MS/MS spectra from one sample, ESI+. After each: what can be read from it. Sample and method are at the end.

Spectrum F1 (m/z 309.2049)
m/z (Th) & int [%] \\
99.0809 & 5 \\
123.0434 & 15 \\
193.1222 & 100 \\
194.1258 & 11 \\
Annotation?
Likely formula C18H28O4 ([M+H]+, ion C18H29O4+). (p = 0.72). Elutes at 9.4 min.
Peak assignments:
  m/z 193.1222 C12H17O2+
  m/z 123.0434 C7H7O2+
  m/z 99.0809 C6H11O+

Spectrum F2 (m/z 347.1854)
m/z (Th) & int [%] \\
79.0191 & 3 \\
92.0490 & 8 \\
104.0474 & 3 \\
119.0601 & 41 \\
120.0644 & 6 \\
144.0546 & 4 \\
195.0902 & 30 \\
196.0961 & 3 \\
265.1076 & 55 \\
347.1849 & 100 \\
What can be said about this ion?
Likely formula C21H22N4O ([M+H]+, ion C21H23N4O+). (p = 0.91). Elutes at 9.4 min.
Peak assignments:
  m/z 347.1849 precursor
  m/z 265.1076 C15H13N4O+ (C6H10 lost)
  m/z 144.0546 C8H6N3+
  m/z 119.0601 C7H7N2+
  m/z 92.0490 C6H6N+

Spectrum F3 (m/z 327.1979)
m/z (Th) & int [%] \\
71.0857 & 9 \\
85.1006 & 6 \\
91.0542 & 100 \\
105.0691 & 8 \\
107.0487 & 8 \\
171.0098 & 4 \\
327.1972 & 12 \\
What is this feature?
[M+H]+ of C18H30O3S: Dodecylbenzenesulfonic acid, CCCCCCCCCCCCc1ccc(S(=O)(=O)O)cc1, or an isomer much like it. Class: Benzene and substituted derivatives. (p = 0.91). Elutes at 9.5 min.
Possible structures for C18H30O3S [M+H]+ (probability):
  Dodecylbenzenesulfonic acid, CCCCCCCCCCCCc1ccc(S(=O)(=O)O)cc1, p=0.91
  something else, p=0.09
Peak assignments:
  m/z 327.1972 precursor
  m/z 107.0487 C7H7O+
  m/z 105.0691 C8H9+
  m/z 91.0542 C7H7+
  m/z 85.1006 C6H13+
  m/z 71.0857 C5H11+

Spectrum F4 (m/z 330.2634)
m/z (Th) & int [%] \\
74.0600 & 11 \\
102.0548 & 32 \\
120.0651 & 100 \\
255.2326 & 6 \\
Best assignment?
Likely formula C18H35NO4 ([M+H]+, ion C18H36NO4+). Class: Carboxylic acids and derivatives. (p = 0.99). Elutes at 9.8 min.
Possible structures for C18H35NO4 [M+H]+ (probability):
  2-[2-hydroxyethyl(tetradecanoyl)amino]acetic acid, CCCCCCCCCCCCCC(=O)N(CCO)CC(=O)O, p=0.43
  Thr-C14:0, CCCCCCCCCCCCCC(=O)NC(C(=O)O)C(C)O, p=0.05
  something else, p=0.52
Peak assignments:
  m/z 255.2326 C16H31O2+ (C2H5NO2 lost)
  m/z 120.0651 C4H10NO3+
  m/z 102.0548 C4H8NO2+
  m/z 74.0600 C3H8NO+

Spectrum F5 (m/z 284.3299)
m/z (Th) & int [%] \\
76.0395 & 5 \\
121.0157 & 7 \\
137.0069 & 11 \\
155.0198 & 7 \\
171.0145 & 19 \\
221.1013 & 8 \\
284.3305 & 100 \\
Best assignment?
No annotation. Elutes at 10.0 min.

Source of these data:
Organism or sample type: Streptomyces sp. BRA-346
Instrument: ESI-qQTOF Impact II
Dose: 50 uM
Treatment: sodium butyrate
Medium: A1 medium
Title: Streptomyces sp. BRA-346 ChemicalElicitation
MassIVE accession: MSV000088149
